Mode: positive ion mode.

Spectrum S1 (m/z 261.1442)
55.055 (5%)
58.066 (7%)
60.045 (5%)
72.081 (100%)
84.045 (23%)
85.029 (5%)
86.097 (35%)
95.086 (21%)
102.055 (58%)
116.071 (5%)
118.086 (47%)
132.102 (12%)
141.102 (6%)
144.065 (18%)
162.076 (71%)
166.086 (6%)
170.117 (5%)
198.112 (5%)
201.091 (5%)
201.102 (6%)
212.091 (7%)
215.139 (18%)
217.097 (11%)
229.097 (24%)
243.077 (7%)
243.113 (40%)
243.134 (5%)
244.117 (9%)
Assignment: Ion C11H21N2O5+, likely [M+H]+ of C11H20N2O5; structure open. Confidence 0.97. Eluted at 1.9 min.
Annotated peaks: 55.055 = C4H7+ | 58.066 = C3H8N+ | 60.045 = C2H6NO+ | 72.081 = C4H10N+ | 84.045 = C4H6NO+ | 85.029 = C4H5O2+ | 86.097 = C5H12N+ | 95.086 = C7H11+ | 102.055 = C4H8NO2+ | 116.071 = C5H10NO2+ | 118.086 = C5H12NO2+ | 132.102 = C6H14NO2+ | 141.102 = C7H13N2O+ | 144.065 = C6H10NO3+ | 162.076 = C6H12NO4+ | 166.086 = C9H12NO2+ | 170.117 = C9H16NO2+ | 198.112 = C10H16NO3+ | 212.091 = C10H14NO4+ | 215.139 = C10H19N2O3+ | 243.134 = C11H19N2O4+

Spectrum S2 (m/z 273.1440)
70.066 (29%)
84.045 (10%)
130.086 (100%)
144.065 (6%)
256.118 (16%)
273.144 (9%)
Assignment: Ion C12H21N2O5+, likely [M+H]+ of C12H20N2O5; structure open. Likely class: Carboxylic acids and derivatives. Confidence 0.99. Eluted at 1.9 min.
Chance of each structure for C12H20N2O5 [M+H]+: COC(=O)C(N)CCC(=O)N1CCCC1C(=O)OC (in silico): 0.17 | other: 0.83
Annotated peaks: 70.066 = C4H8N+ | 84.045 = C4H6NO+ | 130.086 = C6H12NO2+ | 144.065 = C6H10NO3+ | 256.118 = C12H18NO5+ | 273.144 = C12H21N2O5+ precursor

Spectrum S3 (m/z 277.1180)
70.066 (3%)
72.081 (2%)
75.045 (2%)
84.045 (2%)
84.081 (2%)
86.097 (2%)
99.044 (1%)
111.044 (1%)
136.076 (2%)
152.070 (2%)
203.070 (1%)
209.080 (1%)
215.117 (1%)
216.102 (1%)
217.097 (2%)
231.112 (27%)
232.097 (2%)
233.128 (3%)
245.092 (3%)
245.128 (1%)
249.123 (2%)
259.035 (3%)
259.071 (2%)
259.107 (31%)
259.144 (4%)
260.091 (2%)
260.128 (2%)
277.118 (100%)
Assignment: Ion formula C14H17N2O4+; adduct and structure open. Confidence 1.00. Eluted at 1.8 min.
Annotated peaks: 70.066 = C4H8N+ | 72.081 = C4H10N+ | 75.045 = C3H7O2+ | 84.045 = C4H6NO+ | 84.081 = C5H10N+ | 86.097 = C5H12N+ | 99.044 = C5H7O2+ | 136.076 = C8H10NO+ | 152.070 = C8H10NO2+ | 215.117 = C13H15N2O+ | 217.097 = C12H13N2O2+ | 231.112 = C13H15N2O2+ | 232.097 = C13H14NO3+ | 245.092 = C13H13N2O3+ | 259.107 = C14H15N2O3+ | 277.118 = C14H17N2O4+ precursor

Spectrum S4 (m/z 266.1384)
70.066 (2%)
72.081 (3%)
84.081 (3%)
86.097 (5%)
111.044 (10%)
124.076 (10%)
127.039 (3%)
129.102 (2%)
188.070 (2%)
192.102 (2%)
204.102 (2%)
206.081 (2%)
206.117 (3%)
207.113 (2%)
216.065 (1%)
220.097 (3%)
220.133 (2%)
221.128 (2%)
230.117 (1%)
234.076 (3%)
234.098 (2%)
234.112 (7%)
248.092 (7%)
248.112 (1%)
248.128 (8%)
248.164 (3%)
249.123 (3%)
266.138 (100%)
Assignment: Ion formula C14H20NO4+; adduct and structure open. Confidence 0.99. Eluted at 1.9 min.
Annotated peaks: 70.066 = C4H8N+ | 72.081 = C4H10N+ | 84.081 = C5H10N+ | 86.097 = C5H12N+ | 111.044 = C6H7O2+ | 124.076 = C7H10NO+ | 127.039 = C6H7O3+ | 188.070 = C11H10NO2+ | 192.102 = C11H14NO2+ | 204.102 = C12H14NO2+ | 206.081 = C11H12NO3+ | 206.117 = C12H16NO2+ | 220.097 = C12H14NO3+ | 220.133 = C13H18NO2+ | 230.117 = C14H16NO2+ | 234.112 = C13H16NO3+ | 248.128 = C14H18NO3+ | 266.138 = C14H20NO4+ precursor

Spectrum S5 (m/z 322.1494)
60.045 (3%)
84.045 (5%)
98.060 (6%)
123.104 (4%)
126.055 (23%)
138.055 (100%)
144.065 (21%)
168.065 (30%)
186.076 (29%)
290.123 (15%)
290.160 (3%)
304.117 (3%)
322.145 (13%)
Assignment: Ion C13H24NO8+, likely [M+H]+ of C13H23NO8; structure open. Confidence 0.98. Eluted at 1.7 min.
Chance of each structure for C13H23NO8 [M+H]+: COC(=O)C(C)OC1C(O)C(CO)OC(OC)C1NC(C)=O: 0.30 | CC(=O)NC1C(OCCCCC(=O)O)OC(CO)C(O)C1O: 0.03 | other: 0.67
Annotated peaks: 84.045 = C4H6NO+ | 98.060 = C5H8NO+ | 126.055 = C6H8NO2+ | 138.055 = C7H8NO2+ | 144.065 = C6H10NO3+ | 168.065 = C8H10NO3+ | 186.076 = C8H12NO4+ | 290.123 = C12H20NO7+

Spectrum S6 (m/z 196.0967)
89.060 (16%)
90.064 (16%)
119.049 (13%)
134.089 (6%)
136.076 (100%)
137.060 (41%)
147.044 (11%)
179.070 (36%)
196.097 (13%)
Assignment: C10H13NO3, seen as [M+H]+. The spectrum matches Tyrosine methyl ester, c1cc(CC(N)C(=O)OC)ccc1O (MSI level 2). Eluted at 1.6 min.
Annotated peaks: 119.049 = C8H7O+ | 136.076 = C8H10NO+ tyrosine immonium | 137.060 = C8H9O2+ | 147.044 = C9H7O2+ | 179.070 = C10H11O3+ | 196.097 = C10H14NO3+ precursor

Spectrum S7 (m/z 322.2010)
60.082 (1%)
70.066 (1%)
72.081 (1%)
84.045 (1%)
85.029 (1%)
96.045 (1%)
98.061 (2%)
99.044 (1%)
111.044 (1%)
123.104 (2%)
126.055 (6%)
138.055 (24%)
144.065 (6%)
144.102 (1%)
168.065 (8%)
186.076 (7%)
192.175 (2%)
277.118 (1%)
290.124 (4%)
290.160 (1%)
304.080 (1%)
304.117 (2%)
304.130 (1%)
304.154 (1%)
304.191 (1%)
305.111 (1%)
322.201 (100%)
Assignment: Ion formula C18H28NO4+; adduct and structure open. Confidence 0.99. Eluted at 1.8 min.
Annotated peaks: 60.082 = C3H10N+ | 84.045 = C4H6NO+ | 98.061 = C5H8NO+ | 126.055 = C6H8NO2+ | 138.055 = C7H8NO2+ | 144.065 = C6H10NO3+ | 144.102 = C7H14NO2+ | 168.065 = C8H10NO3+ | 186.076 = C8H12NO4+ | 192.175 = C13H22N+ | 304.191 = C18H26NO3+ | 322.201 = C18H28NO4+ precursor

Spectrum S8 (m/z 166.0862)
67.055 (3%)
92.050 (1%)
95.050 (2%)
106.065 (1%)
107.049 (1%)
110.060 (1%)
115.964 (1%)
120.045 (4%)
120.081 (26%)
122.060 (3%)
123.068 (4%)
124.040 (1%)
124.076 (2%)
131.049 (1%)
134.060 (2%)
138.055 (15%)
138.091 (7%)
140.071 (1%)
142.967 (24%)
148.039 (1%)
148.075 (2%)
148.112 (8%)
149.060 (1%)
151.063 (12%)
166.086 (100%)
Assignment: Ion formula C9H12NO2+; adduct and structure open. Confidence 1.00. Eluted at 1.7 min.
Annotated peaks: 67.055 = C5H7+ | 92.050 = C6H6N+ | 95.050 = C6H7O+ | 106.065 = C7H8N+ | 110.060 = C6H8NO+ | 120.045 = C7H6NO+ | 120.081 = C8H10N+ | 122.060 = C7H8NO+ | 123.068 = C7H9NO+• | 124.040 = C6H6NO2+ | 124.076 = C7H10NO+ | 134.060 = C8H8NO+ | 138.055 = C7H8NO2+ | 138.091 = C8H12NO+ | 140.071 = C7H10NO2+ | 148.075 = C9H10NO+ | 149.060 = C9H9O2+ | 151.063 = C8H9NO2+• | 166.086 = C9H12NO2+ precursor

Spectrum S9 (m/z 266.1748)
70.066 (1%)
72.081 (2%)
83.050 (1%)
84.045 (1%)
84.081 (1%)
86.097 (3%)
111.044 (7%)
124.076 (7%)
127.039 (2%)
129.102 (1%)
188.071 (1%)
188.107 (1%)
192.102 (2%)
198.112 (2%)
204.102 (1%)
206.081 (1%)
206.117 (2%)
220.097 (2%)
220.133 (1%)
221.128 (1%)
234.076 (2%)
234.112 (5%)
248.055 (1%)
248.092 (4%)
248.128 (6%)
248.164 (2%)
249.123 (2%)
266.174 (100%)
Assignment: Ion formula C15H24NO3+; adduct and structure open. Confidence 0.99. Eluted at 1.8 min.
Annotated peaks: 70.066 = C4H8N+ | 72.081 = C4H10N+ | 83.050 = C5H7O+ | 84.045 = C4H6NO+ | 84.081 = C5H10N+ | 86.097 = C5H12N+ | 111.044 = C6H7O2+ | 124.076 = C7H10NO+ | 127.039 = C6H7O3+ | 188.107 = C12H14NO+ | 192.102 = C11H14NO2+ | 198.112 = C10H16NO3+ | 204.102 = C12H14NO2+ | 206.117 = C12H16NO2+ | 220.133 = C13H18NO2+ | 248.164 = C15H22NO2+ | 266.174 = C15H24NO3+ precursor

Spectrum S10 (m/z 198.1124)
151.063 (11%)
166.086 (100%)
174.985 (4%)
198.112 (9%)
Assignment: Ion C10H16NO3+, likely [M+H]+ of C10H15NO3; structure open. Confidence 0.98. Eluted at 1.6 min.
Annotated peaks: 151.063 = C8H9NO2+• | 166.086 = C9H12NO2+ | 198.112 = C10H16NO3+ precursor

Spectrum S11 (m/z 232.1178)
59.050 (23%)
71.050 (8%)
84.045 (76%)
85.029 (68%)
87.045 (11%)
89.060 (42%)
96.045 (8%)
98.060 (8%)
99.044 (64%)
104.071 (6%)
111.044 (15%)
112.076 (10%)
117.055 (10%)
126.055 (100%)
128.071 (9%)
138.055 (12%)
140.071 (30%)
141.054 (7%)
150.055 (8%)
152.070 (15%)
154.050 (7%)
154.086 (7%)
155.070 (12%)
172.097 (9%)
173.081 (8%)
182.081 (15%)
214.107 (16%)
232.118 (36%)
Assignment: Ion formula C10H18NO5+; adduct and structure open. Confidence 0.99. Eluted at 1.8 min.
Annotated peaks: 59.050 = C3H7O+ | 71.050 = C4H7O+ | 84.045 = C4H6NO+ | 85.029 = C4H5O2+ | 87.045 = C4H7O2+ | 89.060 = C4H9O2+ | 96.045 = C5H6NO+ | 98.060 = C5H8NO+ | 99.044 = C5H7O2+ | 104.071 = C4H10NO2+ | 111.044 = C6H7O2+ | 112.076 = C6H10NO+ | 117.055 = C5H9O3+ | 126.055 = C6H8NO2+ | 128.071 = C6H10NO2+ | 138.055 = C7H8NO2+ | 140.071 = C7H10NO2+ | 141.054 = C7H9O3+ | 150.055 = C8H8NO2+ | 152.070 = C8H10NO2+ | 154.050 = C7H8NO3+ | 154.086 = C8H12NO2+ | 155.070 = C8H11O3+ | 172.097 = C8H14NO3+ | 173.081 = C8H13O4+ | 182.081 = C9H12NO3+ | 214.107 = C10H16NO4+ | 232.118 = C10H18NO5+ precursor

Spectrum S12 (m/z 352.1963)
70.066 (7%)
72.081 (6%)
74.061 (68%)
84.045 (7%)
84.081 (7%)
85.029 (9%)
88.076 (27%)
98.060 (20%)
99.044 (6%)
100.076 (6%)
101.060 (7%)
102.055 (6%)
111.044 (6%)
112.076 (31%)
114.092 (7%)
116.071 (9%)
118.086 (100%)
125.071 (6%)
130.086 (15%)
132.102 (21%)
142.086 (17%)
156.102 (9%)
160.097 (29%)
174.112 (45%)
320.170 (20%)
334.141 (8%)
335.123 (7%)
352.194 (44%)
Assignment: Ion C15H30NO8+, likely [M+H]+ of C15H29NO8; structure open. Confidence 0.97. Eluted at 1.6 min.
Annotated peaks: 70.066 = C4H8N+ | 72.081 = C4H10N+ | 74.061 = C3H8NO+ | 84.045 = C4H6NO+ | 84.081 = C5H10N+ | 85.029 = C4H5O2+ | 88.076 = C4H10NO+ | 98.060 = C5H8NO+ | 99.044 = C5H7O2+ | 100.076 = C5H10NO+ | 101.060 = C5H9O2+ | 102.055 = C4H8NO2+ | 111.044 = C6H7O2+ | 112.076 = C6H10NO+ | 114.092 = C6H12NO+ | 116.071 = C5H10NO2+ | 118.086 = C5H12NO2+ | 130.086 = C6H12NO2+ | 132.102 = C6H14NO2+ | 142.086 = C7H12NO2+ | 156.102 = C8H14NO2+ | 160.097 = C7H14NO3+ | 174.112 = C8H16NO3+ | 352.194 = C15H30NO8+ precursor

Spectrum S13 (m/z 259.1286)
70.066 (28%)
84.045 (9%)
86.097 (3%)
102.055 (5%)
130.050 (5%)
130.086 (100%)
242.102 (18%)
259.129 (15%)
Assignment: Ion C11H19N2O5+, likely [M+H]+ of C11H18N2O5; structure open. Confidence 0.99. Eluted at 1.5 min.
Chance of each structure for C11H18N2O5 [M+H]+: COC(=O)C1CCCN1C(=O)CCC(N)C(=O)O (in silico): 0.14 | other: 0.86
Annotated peaks: 70.066 = C4H8N+ | 84.045 = C4H6NO+ | 102.055 = C4H8NO2+ | 130.050 = C5H8NO3+ | 130.086 = C6H12NO2+ | 242.102 = C11H16NO5+ | 259.129 = C11H19N2O5+ precursor

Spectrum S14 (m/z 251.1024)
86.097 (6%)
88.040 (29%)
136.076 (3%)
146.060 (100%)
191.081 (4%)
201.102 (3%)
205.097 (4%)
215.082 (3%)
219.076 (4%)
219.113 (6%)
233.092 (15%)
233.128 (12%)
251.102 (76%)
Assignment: Ion C12H15N2O4+, likely [M+H]+ of C12H14N2O4; structure open. Confidence 0.76. Eluted at 1.7 min.
Chance of each structure for C12H14N2O4 [M+H]+: COC(=O)C(N)CC1(O)C(=O)Nc2ccccc21 (in silico): 0.10 | other: 0.90
Annotated peaks: 88.040 = C3H6NO2+ | 146.060 = C9H8NO+ | 191.081 = C10H11N2O2+ | 205.097 = C11H13N2O2+ | 251.102 = C12H15N2O4+ precursor

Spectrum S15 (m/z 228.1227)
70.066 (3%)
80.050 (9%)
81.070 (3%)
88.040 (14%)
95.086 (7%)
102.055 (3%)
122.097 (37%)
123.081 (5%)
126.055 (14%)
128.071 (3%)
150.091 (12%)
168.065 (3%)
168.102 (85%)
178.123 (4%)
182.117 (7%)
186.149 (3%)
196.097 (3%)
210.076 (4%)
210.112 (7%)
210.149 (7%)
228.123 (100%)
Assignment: Ion C11H18NO4+, likely [M+H]+ of C11H17NO4; structure open. Confidence 0.71. Eluted at 1.9 min.
Annotated peaks: 80.050 = C5H6N+ | 88.040 = C3H6NO2+ | 95.086 = C7H11+ | 122.097 = C8H12N+ | 123.081 = C8H11O+ | 126.055 = C6H8NO2+ | 150.091 = C9H12NO+ | 168.102 = C9H14NO2+ | 182.117 = C10H16NO2+ | 210.112 = C11H16NO3+ | 228.123 = C11H18NO4+ precursor

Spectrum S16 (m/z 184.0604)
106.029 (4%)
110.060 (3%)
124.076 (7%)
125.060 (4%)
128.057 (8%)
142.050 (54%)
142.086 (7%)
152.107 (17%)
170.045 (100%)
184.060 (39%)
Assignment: Ion C8H10NO4+, likely [M+H]+ of C8H9NO4; structure open. Confidence 0.99. Eluted at 1.7 min.
Chance of each structure for C8H9NO4 [M+H]+: methyl 5-(dihydroxymethyl)pyridine-2-carboxylate, COC(=O)c1ccc(C(O)O)cn1: 0.16 | other: 0.84
Annotated peaks: 142.050 = C6H8NO3+ | 170.045 = C7H8NO4+ | 184.060 = C8H10NO4+ precursor

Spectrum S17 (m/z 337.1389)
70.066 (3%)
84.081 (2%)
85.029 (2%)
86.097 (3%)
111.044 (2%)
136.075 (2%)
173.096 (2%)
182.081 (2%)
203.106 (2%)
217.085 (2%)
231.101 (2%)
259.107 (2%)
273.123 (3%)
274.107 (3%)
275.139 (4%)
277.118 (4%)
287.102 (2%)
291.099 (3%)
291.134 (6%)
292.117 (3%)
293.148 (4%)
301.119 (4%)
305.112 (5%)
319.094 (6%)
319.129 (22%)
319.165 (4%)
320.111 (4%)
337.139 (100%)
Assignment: Ion formula C16H21N2O6+; adduct and structure open. Confidence 0.99. Eluted at 1.9 min.
Annotated peaks: 70.066 = C4H8N+ | 84.081 = C5H10N+ | 85.029 = C4H5O2+ | 86.097 = C5H12N+ | 111.044 = C6H7O2+ | 136.075 = C8H10NO+ | 173.096 = C12H13O+ | 182.081 = C9H12NO3+ | 203.106 = C13H15O2+ | 259.107 = C14H15N2O3+ | 273.123 = C15H17N2O3+ | 275.139 = C15H19N2O3+ | 277.118 = C14H17N2O4+ | 291.134 = C15H19N2O4+ | 301.119 = C16H17N2O4+ | 319.129 = C16H19N2O5+ | 337.139 = C16H21N2O6+ precursor

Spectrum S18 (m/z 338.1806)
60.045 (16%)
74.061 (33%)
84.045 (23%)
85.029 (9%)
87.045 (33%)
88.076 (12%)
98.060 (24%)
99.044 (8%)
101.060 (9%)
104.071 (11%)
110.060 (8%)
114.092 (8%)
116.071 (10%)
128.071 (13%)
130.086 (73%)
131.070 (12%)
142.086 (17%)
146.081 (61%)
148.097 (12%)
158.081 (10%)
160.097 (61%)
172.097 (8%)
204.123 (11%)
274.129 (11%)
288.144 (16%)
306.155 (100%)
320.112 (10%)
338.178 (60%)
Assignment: Ion C14H28NO8+, likely [M+H]+ of C14H27NO8; structure open. Confidence 0.96. Eluted at 1.7 min.
Annotated peaks: 60.045 = C2H6NO+ | 74.061 = C3H8NO+ | 84.045 = C4H6NO+ | 85.029 = C4H5O2+ | 87.045 = C4H7O2+ | 88.076 = C4H10NO+ | 98.060 = C5H8NO+ | 99.044 = C5H7O2+ | 101.060 = C5H9O2+ | 104.071 = C4H10NO2+ | 110.060 = C6H8NO+ | 114.092 = C6H12NO+ | 116.071 = C5H10NO2+ | 128.071 = C6H10NO2+ | 130.086 = C6H12NO2+ | 131.070 = C6H11O3+ | 142.086 = C7H12NO2+ | 146.081 = C6H12NO3+ | 148.097 = C6H14NO3+ | 158.081 = C7H12NO3+ | 160.097 = C7H14NO3+ | 172.097 = C8H14NO3+ | 204.123 = C9H18NO4+ | 274.129 = C12H20NO6+ | 288.144 = C13H22NO6+ | 306.155 = C13H24NO7+ | 338.178 = C14H28NO8+ precursor

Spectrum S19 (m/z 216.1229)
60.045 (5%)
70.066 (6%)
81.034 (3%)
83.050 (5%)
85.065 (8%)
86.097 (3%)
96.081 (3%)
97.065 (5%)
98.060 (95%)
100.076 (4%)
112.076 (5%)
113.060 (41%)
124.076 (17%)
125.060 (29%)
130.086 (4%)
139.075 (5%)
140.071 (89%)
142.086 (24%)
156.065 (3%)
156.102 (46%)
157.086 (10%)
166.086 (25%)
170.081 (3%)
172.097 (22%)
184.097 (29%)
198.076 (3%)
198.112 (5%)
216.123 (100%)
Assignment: Ion formula C10H18NO4+; adduct and structure open. Confidence 1.00. Eluted at 1.8 min.
Annotated peaks: 60.045 = C2H6NO+ | 70.066 = C4H8N+ | 83.050 = C5H7O+ | 85.065 = C5H9O+ | 97.065 = C6H9O+ | 98.060 = C5H8NO+ | 112.076 = C6H10NO+ | 113.060 = C6H9O2+ | 124.076 = C7H10NO+ | 125.060 = C7H9O2+ | 130.086 = C6H12NO2+ | 139.075 = C8H11O2+ | 140.071 = C7H10NO2+ | 142.086 = C7H12NO2+ | 156.102 = C8H14NO2+ | 157.086 = C8H13O3+ | 166.086 = C9H12NO2+ | 172.097 = C8H14NO3+ | 184.097 = C9H14NO3+ | 198.112 = C10H16NO3+ | 216.123 = C10H18NO4+ precursor

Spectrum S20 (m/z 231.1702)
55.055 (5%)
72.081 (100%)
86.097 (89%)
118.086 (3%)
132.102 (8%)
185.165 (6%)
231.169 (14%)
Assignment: Level 2: ValylIsoleucine | C11H22N2O3 | [M+H]+ | CCC(C)C(NC(=O)C(N)C(C)C)C(=O)O Regioisomers cannot be ruled out by MS2. Eluted at 1.9 min.
Annotated peaks: 55.055 = C4H7+ | 72.081 = C4H10N+ | 86.097 = C5H12N+ | 132.102 = C6H14NO2+ | 185.165 = C10H21N2O+ | 231.169 = C11H23N2O3+ precursor

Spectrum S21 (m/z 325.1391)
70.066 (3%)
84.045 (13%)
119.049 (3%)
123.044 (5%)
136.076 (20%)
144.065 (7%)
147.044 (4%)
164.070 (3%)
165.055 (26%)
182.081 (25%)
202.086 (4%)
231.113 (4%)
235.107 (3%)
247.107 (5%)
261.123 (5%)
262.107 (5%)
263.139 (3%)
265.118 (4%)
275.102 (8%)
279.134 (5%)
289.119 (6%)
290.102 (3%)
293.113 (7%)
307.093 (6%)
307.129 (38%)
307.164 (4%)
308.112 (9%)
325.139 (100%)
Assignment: Ion C15H21N2O6+, likely [M+H]+ of C15H20N2O6; structure open. Confidence 0.96. Eluted at 1.8 min.
Annotated peaks: 70.066 = C4H8N+ | 84.045 = C4H6NO+ | 119.049 = C8H7O+ | 123.044 = C7H7O2+ | 136.076 = C8H10NO+ | 144.065 = C6H10NO3+ | 147.044 = C9H7O2+ | 164.070 = C9H10NO2+ | 165.055 = C9H9O3+ | 182.081 = C9H12NO3+ | 202.086 = C12H12NO2+ | 231.113 = C13H15N2O2+ | 235.107 = C12H15N2O3+ | 261.123 = C14H17N2O3+ | 263.139 = C14H19N2O3+ | 265.118 = C13H17N2O4+ | 275.102 = C14H15N2O4+ | 289.119 = C15H17N2O4+ | 293.113 = C14H17N2O5+ | 307.129 = C15H19N2O5+ | 325.139 = C15H21N2O6+ precursor

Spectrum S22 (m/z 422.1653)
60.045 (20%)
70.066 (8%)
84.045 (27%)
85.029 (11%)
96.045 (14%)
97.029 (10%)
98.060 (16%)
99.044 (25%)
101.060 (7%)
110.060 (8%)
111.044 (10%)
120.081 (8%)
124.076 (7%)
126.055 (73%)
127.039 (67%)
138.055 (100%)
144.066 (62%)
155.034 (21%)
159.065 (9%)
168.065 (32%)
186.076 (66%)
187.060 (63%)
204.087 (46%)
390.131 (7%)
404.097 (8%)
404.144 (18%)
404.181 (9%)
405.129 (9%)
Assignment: Ion formula C17H28NO11+; adduct and structure open. Confidence 1.00. Eluted at 1.9 min.
Annotated peaks: 60.045 = C2H6NO+ | 70.066 = C4H8N+ | 84.045 = C4H6NO+ | 85.029 = C4H5O2+ | 96.045 = C5H6NO+ | 97.029 = C5H5O2+ | 98.060 = C5H8NO+ | 99.044 = C5H7O2+ | 101.060 = C5H9O2+ | 110.060 = C6H8NO+ | 111.044 = C6H7O2+ | 120.081 = C8H10N+ | 124.076 = C7H10NO+ | 126.055 = C6H8NO2+ | 127.039 = C6H7O3+ | 138.055 = C7H8NO2+ | 144.066 = C6H10NO3+ | 155.034 = C7H7O4+ | 159.065 = C7H11O4+ | 168.065 = C8H10NO3+ | 186.076 = C8H12NO4+ | 187.060 = C8H11O5+ | 204.087 = C8H14NO5+

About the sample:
Source given for the study: environmental samples
Instrument: QExactive+
Study design: Interlaboratory ring trial of non-targeted LC-MS/MS of dissolved organic matter (DOM). Seawater DOM extract was mixed with different amounts of Synechococcus algal extract and spiked with standards, and this data set comes from one laboratory. The design supports comparing sample types with differing algal extract proportions.
Treatment: DOM plus medium algal extract (15 ug)
Material: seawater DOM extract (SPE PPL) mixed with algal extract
Data set: DOM LCMS Interlab Ring Trial - Lab 9
Repository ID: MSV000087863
